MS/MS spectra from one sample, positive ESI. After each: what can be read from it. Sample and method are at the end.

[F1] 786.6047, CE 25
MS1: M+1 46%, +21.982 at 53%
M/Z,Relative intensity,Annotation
184.0741,100,C5H15NO4P+
786.6027,5,C44H85NO8P+ (precursor)
86.0972,4,
Interpretation: Composition C44H85NO8P+; not identified further. Retention time: 22.1 min.

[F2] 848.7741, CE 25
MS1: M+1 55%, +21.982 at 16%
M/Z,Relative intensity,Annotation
575.5051,100,
549.4887,62,
577.5203,60,
551.5042,22,
95.0865,10,C7H11+
81.0709,8,C6H9+
109.1021,7,C8H13+
83.0862,6,C6H11+
239.2378,6,
123.1177,6,C9H15+
603.5329,6,
121.1017,5,C9H13+
265.2535,5,
135.1171,5,C10H15+
97.1019,4,C7H13+
237.2216,4,
85.1020,4,C6H13+
313.2744,4,
Interpretation: Level 3: TG 50:2 | C53H98O6 | [M+NH4]+. Only the total of carbons and double bonds is known. Retention time: 22.1 min.

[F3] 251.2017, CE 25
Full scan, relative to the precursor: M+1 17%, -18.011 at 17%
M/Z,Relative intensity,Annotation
251.2013,100,C16H27O2+ (precursor)
215.1803,28,C16H23+ loss of 2 H2O
233.1911,25,C16H25O+ loss of H2O
95.0861,23,C7H11+ loss of C9H16O2
121.1021,20,C9H13+ loss of C7H14O2
109.1016,20,C8H13+ loss of C8H14O2
107.0860,16,C8H11+ loss of C8H16O2
81.0706,16,C6H9+ loss of C10H18O2
98.9847,15,
135.1173,13,C10H15+ loss of C6H12O2
93.0704,13,C7H9+ loss of C9H18O2
133.1013,13,C10H13+ loss of C6H14O2
147.1171,11,C11H15+ loss of C5H12O2
149.0965,11,C10H13O+ loss of C6H14O
191.1799,11,
123.0809,9,C8H11O+ loss of C8H16O
119.0861,9,C9H11+ loss of C7H16O2
79.0550,9,C6H7+ loss of C10H20O2
127.1119,9,C8H15O+ loss of C8H12O
159.1175,8,
99.0811,8,C6H11O+ loss of C10H16O
113.0965,8,C7H13O+ loss of C9H14O
135.0810,8,C9H11O+ loss of C7H16O
145.1016,8,
233.1554,8,
131.0862,8,C10H11+ loss of C6H16O2
149.1323,7,
141.1277,7,C9H17O+ loss of C7H10O
Interpretation: Composition C16H27O2+; not identified further. Retention time: 22.1 min.

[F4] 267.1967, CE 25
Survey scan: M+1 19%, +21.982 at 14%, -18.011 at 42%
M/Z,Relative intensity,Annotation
267.1959,100,C16H27O3+ (precursor)
249.1860,73,C16H25O2+ loss of H2O
95.0866,21,C7H11+ loss of C9H16O3
81.0709,20,C6H9+ loss of C10H18O3
147.1173,16,C11H15+ loss of C5H12O3
231.1747,16,
239.2009,15,
109.1019,14,C8H13+ loss of C8H14O3
133.1018,14,C10H13+ loss of C6H14O3
221.1906,13,
119.0861,13,C9H11+ loss of C7H16O3
121.1016,12,C9H13+ loss of C7H14O3
135.1176,11,C10H15+ loss of C6H12O3
151.1119,11,
123.1173,10,C9H15+ loss of C7H12O3
93.0706,10,C7H9+ loss of C9H18O3
203.1800,10,
220.9060,9,
85.1019,9,
213.1644,9,
99.0811,8,C6H11O+ loss of C10H16O2
113.0967,8,
169.0864,8,
123.0811,8,C8H11O+ loss of C8H16O2
137.0604,8,
189.1643,7,
249.1540,7,
165.1283,7,C11H17O+ loss of C5H10O2
Interpretation: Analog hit: FA 18:2;O | [M+H]+ | delta -30.0470 | -C2H6. Likely C16H26O3, observed as [M+H]+. The formula is firmer than the structure. Retention time: 22.1 min.

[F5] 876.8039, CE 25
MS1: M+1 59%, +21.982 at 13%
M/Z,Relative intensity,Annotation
577.5205,100,
603.5364,58,
265.2533,8,
95.0864,8,C7H11+
81.0708,6,C6H9+
109.1019,5,C8H13+
83.0864,5,C6H11+
97.1021,4,C7H13+
576.5091,4,
121.1018,4,
135.1173,4,
579.5297,4,
239.2378,3,
Interpretation: [M+NH4]+ of TG 52:2, C55H102O6 (rule-based lipid annotation). Retention time: 22.2 min.

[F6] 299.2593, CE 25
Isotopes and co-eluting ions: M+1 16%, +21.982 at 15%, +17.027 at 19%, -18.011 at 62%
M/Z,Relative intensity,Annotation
97.1019,100,C7H13+
95.0863,99,C7H11+
81.0708,97,C6H9+
257.1770,86,
245.2281,84,C18H29+ loss of 3 H2O
109.1022,84,C8H13+ loss of C10H22O3
83.0864,73,C6H11+
263.2380,67,C18H31O+ loss of 2 H2O
123.1178,46,C9H15+ loss of C9H20O3
267.1979,43,
179.1446,39,
133.1022,39,C10H13+ loss of C8H22O3
111.1177,39,C8H15+ loss of C10H20O3
147.1178,38,C11H15+ loss of C7H20O3
175.1494,36,
119.0864,35,C9H11+ loss of C9H24O3
164.9221,34,
179.1807,34,C13H23+ loss of C5H12O3
141.1282,33,C9H17O+ loss of C9H18O2
253.2547,31,C17H33O+ loss of CH2O2
163.1493,31,C12H19+ loss of C6H16O3
151.1129,30,C10H15O+ loss of C8H20O2
189.1647,29,
221.1545,29,
107.0860,29,C8H11+ loss of C10H24O3
93.0706,29,C7H9+
299.2578,28,C18H35O3+ (precursor)
263.2046,28,
Interpretation: Composition C18H35O3+; not identified further. Retention time: 22.2 min.

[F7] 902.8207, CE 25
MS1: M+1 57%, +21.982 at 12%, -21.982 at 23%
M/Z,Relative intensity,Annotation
603.5370,100,C39H71O4+
265.2534,10,
605.5523,8,
601.5215,7,C39H69O4+
95.0862,7,C7H11+
602.5256,6,
629.5529,6,C41H73O4+
81.0707,5,C6H9+
109.1020,4,C8H13+
83.0865,4,
97.1021,4,
575.5084,4,
339.2895,4,
577.5152,3,
121.1018,3,
135.1175,3,
149.1332,3,
Interpretation: [M+NH4]+ of TG 54:3, C57H104O6 (rule-based lipid annotation). Retention time: 22.2 min.

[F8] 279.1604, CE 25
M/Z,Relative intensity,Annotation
149.0240,100,C8H5O3+ loss of C8H18O
80.9488,33,
81.0708,32,C6H9+ loss of C10H14O4
95.0864,32,C7H11+ loss of C9H12O4
261.2225,23,
109.1019,21,C8H13+ loss of C8H10O4
121.1020,20,C9H13+ loss of C7H10O4
123.1176,15,C9H15+ loss of C7H8O4
107.0860,13,C8H11+ loss of C8H12O4
243.2115,12,
164.9213,12,
135.1175,11,C10H15+ loss of C6H8O4
149.0968,11,C10H13O+ loss of C6H10O3
93.0707,10,C7H9+ loss of C9H14O4
137.1331,9,C10H17+ loss of C6H6O4
219.2116,8,
135.0815,7,C9H11O+ loss of C7H12O3
79.0550,7,C6H7+
133.1020,7,C10H13+ loss of C6H10O4
173.1332,7,C13H17+ loss of C3H6O4
153.1277,7,C10H17O+ loss of C6H6O3
149.1330,7,C11H17+ loss of C5H6O4
233.2271,7,
141.1280,7,C9H17O+ loss of C7H6O3
145.1023,6,C11H13+ loss of C5H10O4
83.0864,6,C6H11+ loss of C10H12O4
131.0859,5,C10H11+ loss of C6H12O4
161.1325,5,
Interpretation: C16H23O4+; most likely C16H22O4 as [M+H]+. No structure assigned. Retention time: 22.2 min.
Structure candidates for C16H22O4 [M+H]+, most likely first: Dibutyl phthalate, CCCCOC(=O)c1ccccc1C(=O)OCCCC, p=0.20; Diisobutyl phthalate, CC(C)COC(=O)c1ccccc1C(=O)OCC(C)C, p=0.04; none of these, p=0.76

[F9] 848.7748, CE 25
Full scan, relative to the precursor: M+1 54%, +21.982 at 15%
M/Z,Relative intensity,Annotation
575.5051,100,
549.4896,66,
577.5212,55,C37H69O4+
551.5044,19,
95.0863,12,C7H11+
83.0865,10,C6H11+
109.1022,9,C8H13+
81.0709,9,C6H9+
603.5360,7,
135.1175,6,C10H15+
97.1020,5,C7H13+
265.2532,5,
123.1176,5,C9H15+
121.1019,5,C9H13+
239.2381,5,C16H31O+
575.4002,4,
237.2225,4,
149.1330,3,
Interpretation: Level 3: TG 50:2 | C53H98O6 | [M+NH4]+. Sum composition; the individual chains are not resolved. Retention time: 22.2 min.

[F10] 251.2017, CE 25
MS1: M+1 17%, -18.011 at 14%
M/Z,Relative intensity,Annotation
251.2011,100,C16H27O2+ (precursor)
233.1912,33,C16H25O+ loss of H2O
215.1807,32,C16H23+ loss of 2 H2O
95.0864,29,C7H11+ loss of C9H16O2
121.1023,23,C9H13+ loss of C7H14O2
81.0709,22,C6H9+ loss of C10H18O2
135.1176,18,C10H15+ loss of C6H12O2
98.9849,18,
109.1019,17,C8H13+ loss of C8H14O2
133.1019,17,C10H13+ loss of C6H14O2
107.0863,16,C8H11+ loss of C8H16O2
147.1172,15,C11H15+ loss of C5H12O2
119.0863,13,C9H11+ loss of C7H16O2
135.0811,12,C9H11O+ loss of C7H16O
191.1805,12,C14H23+ loss of C2H4O2
149.0970,12,C10H13O+ loss of C6H14O
99.0813,12,C6H11O+ loss of C10H16O
127.1121,11,C8H15O+ loss of C8H12O
123.0811,10,C8H11O+ loss of C8H16O
93.0710,10,C7H9+ loss of C9H18O2
123.1172,10,C9H15+ loss of C7H12O2
79.0552,9,C6H7+ loss of C10H20O2
113.0968,9,C7H13O+ loss of C9H14O
97.0656,8,C6H9O+ loss of C10H18O
163.1120,8,
145.1024,8,
149.1332,8,C11H17+ loss of C5H10O2
131.0861,8,C10H11+ loss of C6H16O2
Interpretation: Composition C16H27O2+; not identified further. Retention time: 22.2 min.

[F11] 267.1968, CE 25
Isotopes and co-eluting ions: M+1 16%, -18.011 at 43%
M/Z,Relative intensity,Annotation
249.1858,100,C16H25O2+ loss of H2O
267.1965,94,C16H27O3+ (precursor)
95.0865,23,C7H11+ loss of C9H16O3
239.2006,22,
203.1808,19,C15H23+ loss of CH2O2 + H2O
147.1177,19,C11H15+ loss of C5H12O3
221.1909,16,C15H25O+ loss of CH2O2
109.1019,16,C8H13+ loss of C8H14O3
151.1126,15,C10H15O+ loss of C6H12O2
81.0706,15,C6H9+ loss of C10H18O3
123.0812,14,C8H11O+ loss of C8H16O2
121.1020,14,C9H13+ loss of C7H14O3
99.0813,12,C6H11O+ loss of C10H16O2
133.1019,12,C10H13+ loss of C6H14O3
231.1756,11,C16H23O+ loss of 2 H2O
135.1175,11,C10H15+ loss of C6H12O3
161.1332,10,C12H17+ loss of C4H10O3
119.0859,10,C9H11+ loss of C7H16O3
113.0970,10,
165.1283,10,C11H17O+ loss of C5H10O2
137.0966,9,C9H13O+ loss of C7H14O2
109.0655,9,C7H9O+ loss of C9H18O2
220.9066,9,
249.1550,9,
169.0869,8,
229.0451,8,
107.0860,8,C8H11+ loss of C8H16O3
123.1174,8,C9H15+ loss of C7H12O3
Interpretation: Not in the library, but it fragments like FA 18:2;O offset by -30.0470 = -C2H6. That gives C16H26O3 ([M+H]+). The formula is firmer than the structure. May be an in-source fragment of F6. Retention time: 22.3 min.

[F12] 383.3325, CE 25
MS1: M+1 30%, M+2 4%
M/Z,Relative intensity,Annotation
383.3319,100,C27H43O+ (precursor)
81.0709,3,C6H9+
365.3217,1,C27H41+ loss of H2O
247.2440,1,C18H31+ loss of C9H12O
109.1019,1,C8H13+
95.0863,1,C7H11+
157.1017,1,C12H13+
83.0864,1,C6H11+
163.1488,1,C12H19+
90.9773,1,
97.1021,1,C7H13+
229.9403,1,
Interpretation: Composition C27H43O+; not identified further. Retention time: 22.3 min.

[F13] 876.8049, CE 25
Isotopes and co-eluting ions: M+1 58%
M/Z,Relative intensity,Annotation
577.5207,100,
603.5366,58,
265.2536,8,C18H33O+
95.0864,8,C7H11+
81.0708,6,C6H9+
83.0864,5,C6H11+
109.1020,5,C8H13+
97.1021,4,C7H13+
579.5295,4,
576.5092,4,
135.1174,4,
121.1019,3,
239.2372,3,
123.1174,3,
Interpretation: [M+NH4]+ of TG 52:2, C55H102O6 (rule-based lipid annotation). Retention time: 22.3 min.

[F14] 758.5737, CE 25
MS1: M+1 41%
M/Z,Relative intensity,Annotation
184.0741,100,C5H15NO4P+
299.0621,6,
758.5729,6,C42H81NO8P+ (precursor)
86.0974,4,C5H12N+
Interpretation: [M+H]+ of PC 34:2, C42H80NO8P (rule-based lipid annotation). Retention time: 22.3 min.

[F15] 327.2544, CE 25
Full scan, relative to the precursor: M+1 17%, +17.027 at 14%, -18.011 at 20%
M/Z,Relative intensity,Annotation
327.2543,100,C19H35O4+ (precursor)
95.0866,36,C7H11+
271.2282,32,C16H31O3+ loss of C3H4O
109.1021,30,C8H13+
81.0709,29,C6H9+
123.1176,24,C9H15+
83.0864,23,C6H11+
98.9851,21,
295.2296,18,C18H31O3+ loss of CH4O
217.1965,18,C16H25+ loss of C3H10O4
97.1022,16,C7H13+
235.2069,15,C16H27O+ loss of C3H8O3
137.1334,14,C10H17+ loss of C9H18O4
225.2224,14,C15H29O+ loss of C4H6O3
111.1177,13,C8H15+
207.2119,11,C15H27+ loss of C4H8O4
129.0555,10,C6H9O3+ loss of C13H26O
121.1021,10,C9H13+
253.2160,10,
99.0812,9,C6H11O+
125.0967,9,C8H13O+
277.2165,9,
147.1180,9,C11H15+ loss of C8H20O4
127.1130,9,C8H15O+
151.1495,9,C11H19+ loss of C8H16O4
151.1127,7,C10H15O+ loss of C9H20O3
133.1022,7,C10H13+ loss of C9H22O4
174.9928,7,
Interpretation: Composition C19H35O4+; not identified further. Retention time: 22.3 min.

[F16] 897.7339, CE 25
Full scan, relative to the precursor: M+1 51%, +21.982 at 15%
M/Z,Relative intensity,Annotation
897.7418,100,C55H102KO6+ (precursor)
576.5080,20,C39H69K+•
575.5002,18,C39H68K+
95.0862,14,C7H11+
81.0706,14,C6H9+
600.5087,10,
599.5076,9,C39H67O4+
624.5070,9,
392.3683,8,
142.1028,7,
Interpretation: Best ion formula, uncertain: C55H102KO6+. Retention time: 22.3 min.

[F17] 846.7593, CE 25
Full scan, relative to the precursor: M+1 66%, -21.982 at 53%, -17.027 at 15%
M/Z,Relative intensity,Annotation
575.5054,100,
573.4891,65,
549.4893,55,
547.4751,28,C35H63O4+
601.5207,14,
95.0865,13,C7H11+
123.1176,10,C9H15+
109.1021,9,C8H13+
83.0864,9,C6H11+
577.5244,8,C37H69O4+
97.1022,8,C7H13+
81.0710,8,C6H9+
121.1020,7,C9H13+
237.2220,7,
263.2387,6,C18H31O+
149.1336,5,C11H17+
135.1181,5,C10H15+
311.2587,4,
619.3419,4,
239.2384,4,C16H31O+
559.8913,4,
93.0704,4,
Interpretation: [M+NH4]+ of TG 50:3, C53H96O6 (rule-based lipid annotation). Retention time: 22.3 min.

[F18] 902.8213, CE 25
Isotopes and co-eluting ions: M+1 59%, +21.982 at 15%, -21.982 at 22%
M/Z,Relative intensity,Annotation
603.5372,100,C39H71O4+
605.5487,8,
95.0864,8,C7H11+
265.2539,7,C18H33O+
81.0708,6,C6H9+
602.5262,6,
629.5524,5,
601.5246,5,C39H69O4+
575.5058,5,C37H67O4+
109.1022,4,C8H13+
121.1021,4,
135.1173,4,
83.0865,4,
97.1020,3,
577.5204,3,
Interpretation: Level 3: TG 54:3 | C57H104O6 | [M+NH4]+. Retention time: 22.3 min.

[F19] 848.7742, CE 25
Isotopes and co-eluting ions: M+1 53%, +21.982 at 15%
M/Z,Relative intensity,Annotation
575.5054,100,
577.5211,58,
549.4895,58,
551.5052,20,
95.0864,12,C7H11+
81.0709,11,C6H9+
109.1017,8,C8H13+
83.0864,7,C6H11+
603.5325,6,
239.2376,6,
97.1021,5,C7H13+
265.2537,5,C18H33O+
123.1176,5,C9H15+
135.1178,4,C10H15+
237.2234,4,
111.1176,3,
121.1022,3,
313.2734,3,
576.5056,3,
Interpretation: Level 3: TG 50:2 | C53H98O6 | [M+NH4]+. Retention time: 22.4 min.

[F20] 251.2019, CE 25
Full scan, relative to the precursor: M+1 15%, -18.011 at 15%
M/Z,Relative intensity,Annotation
251.2013,100,C16H27O2+ (precursor)
95.0864,30,C7H11+ loss of C9H16O2
233.1909,30,C16H25O+ loss of H2O
215.1806,28,C16H23+ loss of 2 H2O
121.1021,25,C9H13+ loss of C7H14O2
81.0708,25,C6H9+ loss of C10H18O2
109.1014,23,C8H13+ loss of C8H14O2
107.0864,18,C8H11+ loss of C8H16O2
133.1016,17,C10H13+ loss of C6H14O2
135.1173,14,C10H15+ loss of C6H12O2
93.0704,14,C7H9+ loss of C9H18O2
113.0966,13,C7H13O+ loss of C9H14O
147.1171,13,C11H15+ loss of C5H12O2
131.0860,13,C10H11+ loss of C6H16O2
135.0810,12,C9H11O+ loss of C7H16O
123.1175,12,C9H15+ loss of C7H12O2
119.0865,12,C9H11+ loss of C7H16O2
191.1800,12,C14H23+ loss of C2H4O2
98.9848,11,
149.0964,11,C10H13O+ loss of C6H14O
95.0499,10,C6H7O+ loss of C10H20O
97.0655,9,C6H9O+ loss of C10H18O
79.0551,9,C6H7+ loss of C10H20O2
153.0916,9,C9H13O2+ loss of C7H14
145.1013,8,
167.1076,8,C10H15O2+ loss of C6H12
159.1172,8,
141.1276,7,C9H17O+ loss of C7H10O
Interpretation: Composition C16H27O2+; not identified further. Retention time: 22.4 min.

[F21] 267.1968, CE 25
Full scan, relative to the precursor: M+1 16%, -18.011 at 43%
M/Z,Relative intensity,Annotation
267.1964,100,C16H27O3+ (precursor)
249.1860,83,C16H25O2+ loss of H2O
95.0864,27,C7H11+ loss of C9H16O3
239.2016,23,
221.1904,19,
81.0705,18,C6H9+ loss of C10H18O3
231.1747,17,
203.1799,17,
121.1015,15,C9H13+ loss of C7H14O3
119.0862,15,C9H11+ loss of C7H16O3
109.1016,14,C8H13+ loss of C8H14O3
99.0809,12,C6H11O+ loss of C10H16O2
147.1169,12,
123.0805,11,C8H11O+ loss of C8H16O2
93.0707,11,C7H9+ loss of C9H18O3
220.9069,10,
133.1015,10,C10H13+ loss of C6H14O3
135.1168,9,
113.0972,9,
151.1121,9,C10H15O+ loss of C6H12O2
85.0655,9,
165.1278,9,C11H17O+ loss of C5H10O2
97.0655,9,C6H9O+ loss of C10H18O2
123.1175,9,C9H15+ loss of C7H12O3
137.0604,8,
137.0965,8,C9H13O+ loss of C7H14O2
79.0550,8,C6H7+ loss of C10H20O3
83.0864,8,C6H11+ loss of C10H16O3
Interpretation: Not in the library, but it fragments like FA 18:2;O offset by -30.0470 = -C2H6. So [M+H]+ of C16H26O3. The link is tentative. Retention time: 22.4 min.

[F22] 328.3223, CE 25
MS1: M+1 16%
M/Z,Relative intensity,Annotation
328.3219,100,C20H42NO2+ (precursor)
283.2645,46,C18H35O2+ loss of C2H7N
90.0922,11,C4H12NO+
293.2118,10,
95.0864,6,C7H11+
311.2216,5,
89.0607,5,
275.2022,4,
133.0866,4,
81.0706,4,C6H9+
109.1023,4,C8H13+
110.9238,4,
226.2275,3,
218.2014,3,
283.1764,3,
301.0196,3,
86.9128,3,
Interpretation: Composition C20H42NO2+; not identified further. Retention time: 22.4 min.
Structure candidates for C20H41NO2 [M+H]+, most likely first: 2-(dimethylamino)ethyl hexadecanoate, CCCCCCCCCCCCCCCC(=O)OCCN(C)C, p=0.25; 1-(dimethylamino)ethyl hexadecanoate, CCCCCCCCCCCCCCCC(=O)OC(C)N(C)C, p=0.07; N-ethyl-N-(2-hydroxyethyl)hexadecanamide, CCCCCCCCCCCCCCCC(=O)N(CC)CCO, p=0.06; none of these, p=0.62

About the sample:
Mass spectrometer: Thermo Q Exactive Plus Orbitrap
Run type: pooled QC
Method: positive mode, reversed phase C18
Run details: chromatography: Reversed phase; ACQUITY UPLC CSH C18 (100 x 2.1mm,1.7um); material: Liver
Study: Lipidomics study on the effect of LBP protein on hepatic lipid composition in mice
